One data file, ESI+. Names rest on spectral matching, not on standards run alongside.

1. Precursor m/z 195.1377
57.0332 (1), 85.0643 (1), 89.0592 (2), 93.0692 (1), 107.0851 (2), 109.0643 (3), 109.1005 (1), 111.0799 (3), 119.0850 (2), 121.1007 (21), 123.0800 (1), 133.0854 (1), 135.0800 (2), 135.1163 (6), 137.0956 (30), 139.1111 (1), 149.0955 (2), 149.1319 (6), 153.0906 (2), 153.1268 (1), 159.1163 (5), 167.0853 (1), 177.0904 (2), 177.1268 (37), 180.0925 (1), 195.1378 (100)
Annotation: Composition C12H19O2+; not identified further. Elutes at 369 s.
Peak assignments: 195.1378 C12H19O2+ (precursor); 177.1268 C12H17O+ (H2O lost); 159.1163 C12H15+ (2 H2O lost); 153.0906 C9H13O2+ (C3H6 lost); 149.1319 C11H17+ (CH2O2 lost); 149.0955 C10H13O+ (C2H6O lost); 137.0956 C9H13O+ (C3H6O lost); 135.1163 C10H15+ (C2H4O2 lost); 135.0800 C9H11O+ (C3H8O lost); 121.1007 C9H13+ (C3H6O2 lost); 119.0850 C9H11+ (C3H8O2 lost); 111.0799 C7H11O+ (C5H8O lost); 109.0643 C7H9O+ (C5H10O lost); 107.0851 C8H11+ (C4H8O2 lost); 85.0643 C5H9O+

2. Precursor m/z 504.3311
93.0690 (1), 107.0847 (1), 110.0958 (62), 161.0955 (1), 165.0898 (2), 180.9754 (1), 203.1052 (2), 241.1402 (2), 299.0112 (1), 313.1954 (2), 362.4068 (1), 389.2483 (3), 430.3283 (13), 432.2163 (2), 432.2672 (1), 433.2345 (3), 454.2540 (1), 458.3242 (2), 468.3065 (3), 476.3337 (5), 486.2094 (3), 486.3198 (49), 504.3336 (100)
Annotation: No annotation. Elutes at 373 s.

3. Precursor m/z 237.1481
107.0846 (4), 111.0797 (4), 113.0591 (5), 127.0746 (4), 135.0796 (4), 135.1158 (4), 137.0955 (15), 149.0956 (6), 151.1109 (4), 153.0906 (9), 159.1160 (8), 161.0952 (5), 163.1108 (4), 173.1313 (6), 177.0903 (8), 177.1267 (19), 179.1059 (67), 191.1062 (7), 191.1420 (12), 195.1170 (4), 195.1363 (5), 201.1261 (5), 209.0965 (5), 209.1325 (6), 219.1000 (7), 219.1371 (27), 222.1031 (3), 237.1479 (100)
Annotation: Composition C14H21O3+; not identified further. Elutes at 375 s.
Peak assignments: 237.1479 C14H21O3+ (precursor); 219.1371 C14H19O2+ (H2O lost); 201.1261 C14H17O+ (2 H2O lost); 195.1363 C12H19O2+ (C2H2O lost); 191.1420 C13H19O+ (CH2O2 lost); 191.1062 C12H15O2+ (C2H6O lost); 179.1059 C11H15O2+ (C3H6O lost); 177.1267 C12H17O+ (C2H4O2 lost); 177.0903 C11H13O2+ (C3H8O lost); 173.1313 C13H17+ (CH2O2 + H2O lost); 163.1108 C11H15O+ (C3H6O2 lost); 161.0952 C11H13O+ (C3H8O2 lost); 159.1160 C12H15+ (C2H6O3 lost); 153.0906 C9H13O2+ (C5H8O lost); 151.1109 C10H15O+ (C4H6O2 lost); 149.0956 C10H13O+ (C4H8O2 lost); 137.0955 C9H13O+; 135.1158 C10H15+; 135.0796 C9H11O+; 127.0746 C7H11O2+; 113.0591 C6H9O2+; 111.0797 C7H11O+; 107.0846 C8H11+

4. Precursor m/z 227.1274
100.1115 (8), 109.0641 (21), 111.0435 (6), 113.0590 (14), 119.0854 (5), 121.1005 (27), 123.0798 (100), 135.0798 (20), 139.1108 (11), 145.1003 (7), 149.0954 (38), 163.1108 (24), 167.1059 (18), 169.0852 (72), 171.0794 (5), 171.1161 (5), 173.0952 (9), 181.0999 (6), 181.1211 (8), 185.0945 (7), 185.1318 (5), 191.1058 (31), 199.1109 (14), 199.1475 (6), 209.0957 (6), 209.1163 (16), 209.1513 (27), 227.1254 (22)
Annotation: Likely formula C12H18O4 ([M+H]+, ion C12H19O4+). Elutes at 376 s.
Peak assignments: 227.1254 C12H19O4+ (precursor); 209.1163 C12H17O3+ (H2O lost); 191.1058 C12H15O2+ (2 H2O lost); 181.1211 C11H17O2+ (CH2O2 lost); 173.0952 C12H13O+ (3 H2O lost); 169.0852 C9H13O3+ (C3H6O lost); 167.1059 C10H15O2+ (C2H4O2 lost); 163.1108 C11H15O+ (CH2O2 + H2O lost); 149.0954 C10H13O+ (C2H6O3 lost); 145.1003 C11H13+ (CH6O4 lost); 139.1108 C9H15O+ (C3H4O3 lost); 135.0798 C9H11O+ (C3H8O3 lost); 123.0798 C8H11O+; 121.1005 C9H13+; 119.0854 C9H11+; 113.0590 C6H9O2+; 111.0435 C6H7O2+; 109.0641 C7H9O+

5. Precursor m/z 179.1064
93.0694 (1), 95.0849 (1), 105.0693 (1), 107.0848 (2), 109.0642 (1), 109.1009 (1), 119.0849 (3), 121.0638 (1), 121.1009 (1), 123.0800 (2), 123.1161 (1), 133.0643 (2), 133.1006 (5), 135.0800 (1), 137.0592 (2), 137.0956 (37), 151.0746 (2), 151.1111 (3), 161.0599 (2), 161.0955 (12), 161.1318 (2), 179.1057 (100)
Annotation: Composition C11H15O2+; not identified further. Likely class: Organooxygen compounds. Possibly formed in the source. Elutes at 376 s.
Peak assignments: 179.1057 C11H15O2+ (precursor); 161.0955 C11H13O+ (H2O lost); 151.1111 C10H15O+ (CO lost); 151.0746 C9H11O2+ (C2H4 lost); 137.0956 C9H13O+ (C2H2O lost); 137.0592 C8H9O2+ (C3H6 lost); 133.1006 C10H13+ (CH2O2 lost); 133.0643 C9H9O+ (C2H6O lost); 123.0800 C8H11O+ (C3H4O lost); 119.0849 C9H11+ (C2H4O2 lost); 107.0848 C8H11+ (C3H4O2 lost)

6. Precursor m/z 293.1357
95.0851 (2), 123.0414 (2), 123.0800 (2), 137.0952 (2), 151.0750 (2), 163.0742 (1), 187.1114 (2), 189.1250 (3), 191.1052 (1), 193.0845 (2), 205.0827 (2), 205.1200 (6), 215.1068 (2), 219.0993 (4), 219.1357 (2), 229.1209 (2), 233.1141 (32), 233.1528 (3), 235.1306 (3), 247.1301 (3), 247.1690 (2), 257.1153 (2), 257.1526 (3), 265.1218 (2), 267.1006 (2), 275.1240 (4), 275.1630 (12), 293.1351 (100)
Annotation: Composition C14H22NaO5+; not identified further. This ion alone may not settle the call. Elutes at 378 s.
Peak assignments: 293.1351 C14H22NaO5+ (precursor); 275.1240 C14H20NaO4+ (H2O lost); 247.1301 C13H20NaO3+ (CH2O2 lost); 233.1141 C12H18NaO3+ (C2H4O2 lost); 205.0827 C10H14NaO3+ (C4H8O2 lost); 193.0845 C11H13O3+; 191.1052 C12H15O2+; 189.1250 C11H18NaO+; 187.1114 C13H15O+; 163.0742 C10H11O2+; 151.0750 C9H11O2+; 137.0952 C9H13O+; 123.0800 C8H11O+; 123.0414 C5H8NaO2+; 95.0851 C7H11+

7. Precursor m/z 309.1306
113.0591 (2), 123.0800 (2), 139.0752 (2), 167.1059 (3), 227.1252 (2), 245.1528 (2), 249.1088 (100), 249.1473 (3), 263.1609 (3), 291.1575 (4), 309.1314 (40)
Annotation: Likely formula C14H22O6 ([M+Na]+, ion C14H22NaO6+). Elutes at 378 s.
Peak assignments: 309.1314 C14H22NaO6+ (precursor); 249.1088 C12H18NaO4+ (C2H4O2 lost)

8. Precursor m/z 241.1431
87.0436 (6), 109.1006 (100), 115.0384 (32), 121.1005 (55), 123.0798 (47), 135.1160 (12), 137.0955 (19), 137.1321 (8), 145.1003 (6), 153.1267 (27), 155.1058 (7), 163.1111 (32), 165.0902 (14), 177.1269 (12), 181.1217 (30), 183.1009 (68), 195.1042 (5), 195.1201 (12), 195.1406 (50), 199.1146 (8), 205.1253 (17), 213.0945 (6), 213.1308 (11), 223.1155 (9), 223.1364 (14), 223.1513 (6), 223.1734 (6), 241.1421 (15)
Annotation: Likely formula C13H20O4 ([M+H]+, ion C13H21O4+). Elutes at 379 s.
Peak assignments: 241.1421 C13H21O4+ (precursor); 183.1009 C10H15O3+ (C3H6O lost); 181.1217 C11H17O2+ (C2H4O2 lost); 177.1269 C12H17O+ (CH2O2 + H2O lost); 165.0902 C10H13O2+ (C3H8O2 lost); 163.1111 C11H15O+ (C2H6O3 lost); 155.1058 C9H15O2+ (C4H6O2 lost); 153.1267 C10H17O+ (C3H4O3 lost); 145.1003 C11H13+ (C2H8O4 lost); 137.1321 C10H17+; 137.0955 C9H13O+; 135.1160 C10H15+; 123.0798 C8H11O+; 121.1005 C9H13+; 115.0384 C5H7O3+; 109.1006 C8H13+; 87.0436 C4H7O2+

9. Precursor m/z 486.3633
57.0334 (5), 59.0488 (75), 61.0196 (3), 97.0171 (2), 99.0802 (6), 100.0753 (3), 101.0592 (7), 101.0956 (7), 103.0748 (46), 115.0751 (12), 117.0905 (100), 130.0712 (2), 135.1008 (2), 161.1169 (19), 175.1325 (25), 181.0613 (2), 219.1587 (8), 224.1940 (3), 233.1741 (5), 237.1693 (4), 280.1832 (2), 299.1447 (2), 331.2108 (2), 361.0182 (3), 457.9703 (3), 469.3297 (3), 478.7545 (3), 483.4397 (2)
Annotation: Likely formula C23H48O9 ([M+NH4]+, ion C23H52NO9+). Likely class: Organooxygen compounds. Elutes at 389 s.
Possible structures for C23H48O9 [M+NH4]+ (probability): CC(O)COC(C)COC(C)COC(C)COC(C)COC(C)COC(C)COCCO (in silico) 0.09; CC(CO)OCC(C)OCC(C)OCC(C)OCC(C)OCC(C)OCC(C)OCCO (in silico) 0.03; not listed 0.88
Peak assignments: 237.1693 C11H25O5+; 233.1741 C12H25O4+; 219.1587 C11H23O4+; 175.1325 C9H19O3+; 161.1169 C8H17O3+; 117.0905 C6H13O2+; 115.0751 C6H11O2+; 103.0748 C5H11O2+; 101.0956 C6H13O+; 101.0592 C5H9O2+; 99.0802 C6H11O+; 59.0488 C3H7O+; 57.0334 C3H5O+

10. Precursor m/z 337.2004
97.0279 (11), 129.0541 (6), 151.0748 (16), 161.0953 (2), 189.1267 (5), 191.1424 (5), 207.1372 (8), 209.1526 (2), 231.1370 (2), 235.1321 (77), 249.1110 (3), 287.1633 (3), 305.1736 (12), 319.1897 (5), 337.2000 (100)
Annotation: Composition C19H29O5+; not identified further. Elutes at 395 s.
Peak assignments: 337.2000 C19H29O5+ (precursor); 319.1897 C19H27O4+ (H2O lost); 305.1736 C18H25O4+ (CH4O lost); 235.1321 C14H19O3+; 207.1372 C13H19O2+; 191.1424 C13H19O+; 189.1267 C13H17O+; 151.0748 C9H11O2+; 129.0541 C6H9O3+; 97.0279 C5H5O2+

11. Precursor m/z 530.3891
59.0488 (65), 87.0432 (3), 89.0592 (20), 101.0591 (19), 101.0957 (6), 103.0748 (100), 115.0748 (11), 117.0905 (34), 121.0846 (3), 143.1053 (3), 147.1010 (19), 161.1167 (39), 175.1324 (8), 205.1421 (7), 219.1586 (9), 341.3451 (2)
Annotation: Likely formula C25H52O10 ([M+NH4]+, ion C25H56NO10+). Elutes at 395 s.
Possible structures for C25H52O10 [M+NH4]+ (probability): CC(CO)OCC(C)OCC(C)OCC(C)OCC(C)OCC(C)OCC(C)OCCOCCO (in silico) 0.13; not listed 0.87
Peak assignments: 219.1586 C11H23O4+; 205.1421 C10H21O4+; 175.1324 C9H19O3+; 161.1167 C8H17O3+; 147.1010 C7H15O3+; 117.0905 C6H13O2+; 115.0748 C6H11O2+; 103.0748 C5H11O2+; 101.0957 C6H13O+; 101.0591 C5H9O2+; 89.0592 C4H9O2+; 59.0488 C3H7O+

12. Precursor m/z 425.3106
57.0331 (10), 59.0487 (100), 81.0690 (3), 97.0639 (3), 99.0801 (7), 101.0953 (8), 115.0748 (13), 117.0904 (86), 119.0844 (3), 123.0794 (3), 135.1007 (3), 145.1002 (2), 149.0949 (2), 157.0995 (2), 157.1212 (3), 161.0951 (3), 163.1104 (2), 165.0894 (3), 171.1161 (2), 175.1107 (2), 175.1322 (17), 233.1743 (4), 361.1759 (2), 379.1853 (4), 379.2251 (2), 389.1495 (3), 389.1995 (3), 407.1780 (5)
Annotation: Tentative: PPG (7) (C21H44O8, [M+H]+), CC(O)COC(C)COC(C)COC(C)COC(C)COC(C)COC(C)CO, or a close isomer. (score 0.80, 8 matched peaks). Elutes at 397 s.
Peak assignments: 233.1743 C12H25O4+; 175.1322 C9H19O3+; 123.0794 C8H11O+; 117.0904 C6H13O2+; 115.0748 C6H11O2+; 99.0801 C6H11O+; 59.0487 C3H7O+; 57.0331 C3H5O+

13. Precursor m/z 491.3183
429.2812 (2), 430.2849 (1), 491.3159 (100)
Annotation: Likely formula C23H48O9 ([M+Na]+, ion C23H48NaO9+). Likely class: Organooxygen compounds. This ion alone may not settle the call. Elutes at 398 s.
Peak assignments: 491.3159 C23H48NaO9+ (precursor); 429.2812 C21H42NaO7+ (C2H6O2 lost)

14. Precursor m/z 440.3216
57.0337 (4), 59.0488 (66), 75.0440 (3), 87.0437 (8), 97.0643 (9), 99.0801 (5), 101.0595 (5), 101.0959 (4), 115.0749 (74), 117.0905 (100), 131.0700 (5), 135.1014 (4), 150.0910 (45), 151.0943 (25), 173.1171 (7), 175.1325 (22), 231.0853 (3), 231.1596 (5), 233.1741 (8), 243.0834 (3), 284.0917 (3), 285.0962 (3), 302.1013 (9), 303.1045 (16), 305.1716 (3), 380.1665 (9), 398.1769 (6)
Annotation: Composition C21H46NO8+; not identified further. Elutes at 400 s.
Peak assignments: 233.1741 C12H25O4+; 175.1325 C9H19O3+; 173.1171 C9H17O3+; 150.0910 C9H12NO+; 131.0700 C6H11O3+; 117.0905 C6H13O2+; 115.0749 C6H11O2+; 101.0595 C5H9O2+; 99.0801 C6H11O+; 97.0643 C6H9O+; 87.0437 C4H7O2+; 59.0488 C3H7O+

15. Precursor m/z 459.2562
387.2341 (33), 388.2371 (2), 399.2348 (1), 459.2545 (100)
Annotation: Unknown. Elutes at 406 s.

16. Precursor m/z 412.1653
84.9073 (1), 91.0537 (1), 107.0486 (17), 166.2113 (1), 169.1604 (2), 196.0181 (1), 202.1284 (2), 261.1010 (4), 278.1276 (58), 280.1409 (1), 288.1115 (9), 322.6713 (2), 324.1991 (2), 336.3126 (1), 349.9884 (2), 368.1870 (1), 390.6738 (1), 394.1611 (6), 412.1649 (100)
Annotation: C25H21N3O3, seen as [M+H]+. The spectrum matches Coelenteramide, O=C(Cc1ccc(O)cc1)Nc1ncc(-c2ccc(O)cc2)nc1Cc1ccccc1 (MSI level 2). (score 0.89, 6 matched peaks). Elutes at 412 s.
Peak assignments: 412.1649 C25H22N3O3+ (precursor); 288.1115 C18H14N3O+; 278.1276 C17H16N3O+; 261.1010 C17H13N2O+; 107.0486 C7H7O+ hydroxybenzyl; 91.0537 C7H7+ benzyl/tropylium

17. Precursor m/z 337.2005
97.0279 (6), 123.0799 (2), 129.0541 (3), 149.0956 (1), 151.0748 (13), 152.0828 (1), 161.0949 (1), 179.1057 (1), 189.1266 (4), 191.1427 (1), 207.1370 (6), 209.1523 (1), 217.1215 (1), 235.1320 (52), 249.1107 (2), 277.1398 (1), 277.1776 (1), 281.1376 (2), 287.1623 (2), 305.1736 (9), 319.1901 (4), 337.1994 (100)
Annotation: Composition C19H29O5+; not identified further. Elutes at 416 s.
Peak assignments: 337.1994 C19H29O5+ (precursor); 305.1736 C18H25O4+ (CH4O lost); 249.1107 C14H17O4+ (C5H12O lost); 235.1320 C14H19O3+; 207.1370 C13H19O2+; 189.1266 C13H17O+; 151.0748 C9H11O2+; 129.0541 C6H9O3+; 97.0279 C5H5O2+

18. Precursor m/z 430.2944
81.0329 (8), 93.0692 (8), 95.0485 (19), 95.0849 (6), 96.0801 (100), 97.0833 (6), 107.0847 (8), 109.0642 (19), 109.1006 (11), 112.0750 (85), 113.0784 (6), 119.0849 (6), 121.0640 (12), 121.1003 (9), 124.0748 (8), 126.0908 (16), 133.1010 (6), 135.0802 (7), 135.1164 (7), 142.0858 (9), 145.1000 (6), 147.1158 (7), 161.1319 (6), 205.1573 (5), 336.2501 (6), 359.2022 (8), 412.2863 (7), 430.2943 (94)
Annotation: Composition C26H40NO4+; not identified further. Elutes at 419 s.
Peak assignments: 430.2943 C26H40NO4+ (precursor); 205.1573 C14H21O+; 161.1319 C12H17+; 147.1158 C11H15+; 145.1000 C11H13+; 142.0858 C7H12NO2+; 135.1164 C10H15+; 135.0802 C9H11O+; 133.1010 C10H13+; 126.0908 C7H12NO+; 124.0748 C7H10NO+; 121.1003 C9H13+; 121.0640 C8H9O+; 119.0849 C9H11+; 112.0750 C6H10NO+; 109.1006 C8H13+; 109.0642 C7H9O+; 107.0847 C8H11+; 96.0801 C6H10N+; 95.0849 C7H11+; 95.0485 C6H7O+; 93.0692 C7H9+; 81.0329 C5H5O+

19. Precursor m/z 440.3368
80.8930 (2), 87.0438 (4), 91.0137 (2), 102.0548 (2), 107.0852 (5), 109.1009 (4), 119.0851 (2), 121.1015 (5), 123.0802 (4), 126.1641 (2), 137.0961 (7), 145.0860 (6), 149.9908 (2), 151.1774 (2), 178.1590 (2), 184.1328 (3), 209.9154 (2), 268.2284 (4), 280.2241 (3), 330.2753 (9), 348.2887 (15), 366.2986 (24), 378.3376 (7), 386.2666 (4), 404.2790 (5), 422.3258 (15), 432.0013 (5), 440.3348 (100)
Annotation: Composition C25H46NO5+; not identified further. Elutes at 422 s.
Peak assignments: 440.3348 C25H46NO5+ (precursor); 366.2986 C22H40NO3+ (C3H6O2 lost); 348.2887 C22H38NO2+ (C3H8O3 lost); 184.1328 C10H18NO2+; 178.1590 C12H20N+; 145.0860 C7H13O3+; 137.0961 C9H13O+; 123.0802 C8H11O+; 121.1015 C9H13+; 119.0851 C9H11+; 109.1009 C8H13+; 107.0852 C8H11+; 102.0548 C4H8NO2+; 87.0438 C4H7O2+

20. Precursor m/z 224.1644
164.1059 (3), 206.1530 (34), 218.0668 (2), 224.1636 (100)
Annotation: Composition C13H22NO2+; not identified further. Elutes at 425 s.
Peak assignments: 224.1636 C13H22NO2+ (precursor); 206.1530 C13H20NO+ (H2O lost); 164.1059 C10H14NO+ (C3H8O lost)

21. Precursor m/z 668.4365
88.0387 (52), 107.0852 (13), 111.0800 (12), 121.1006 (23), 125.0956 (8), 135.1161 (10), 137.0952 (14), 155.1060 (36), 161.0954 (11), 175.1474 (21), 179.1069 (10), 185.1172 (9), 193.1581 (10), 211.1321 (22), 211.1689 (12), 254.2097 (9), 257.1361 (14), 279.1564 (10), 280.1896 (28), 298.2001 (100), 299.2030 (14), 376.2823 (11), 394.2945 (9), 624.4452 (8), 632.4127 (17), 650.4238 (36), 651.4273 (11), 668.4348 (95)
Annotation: Composition C36H62NO10+; not identified further. Elutes at 430 s.
Peak assignments: 668.4348 C36H62NO10+ (precursor); 650.4238 C36H60NO9+ (H2O lost); 632.4127 C36H58NO8+ (2 H2O lost); 624.4452 C35H62NO8+ (CO2 lost); 376.2823 C23H38NO3+; 298.2001 C16H28NO4+; 280.1896 C16H26NO3+; 257.1361 C13H21O5+; 254.2097 C15H28NO2+; 211.1689 C13H23O2+; 211.1321 C12H19O3+; 193.1581 C13H21O+; 185.1172 C10H17O3+; 175.1474 C13H19+; 161.0954 C11H13O+; 155.1060 C9H15O2+; 137.0952 C9H13O+; 135.1161 C10H15+; 125.0956 C8H13O+; 121.1006 C9H13+; 111.0800 C7H11O+; 107.0852 C8H11+; 88.0387 C3H6NO2+

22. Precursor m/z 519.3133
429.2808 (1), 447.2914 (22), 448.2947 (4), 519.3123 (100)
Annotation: Likely formula C24H48O10 ([M+Na]+, ion C24H48NaO10+). Likely class: Carboxylic acids and derivatives. Elutes at 432 s.
Possible structures for C24H48O10 [M+Na]+ (probability): CCCCCCCOCCOCCOCCOCCOCCOCCOCCOCCC(=O)O 0.39; CC(O)COC(C)COC(C)COC(C)COC(C)COC(C)COC(C)COCCC(=O)O 0.06; not listed 0.55
Peak assignments: 519.3123 C24H48NaO10+ (precursor); 447.2914 C21H44NaO8+ (C3H4O2 lost)

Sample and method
Source given for the study: environmental samples
Mass spectrometer: LTQ Orbitrap Elite
Material: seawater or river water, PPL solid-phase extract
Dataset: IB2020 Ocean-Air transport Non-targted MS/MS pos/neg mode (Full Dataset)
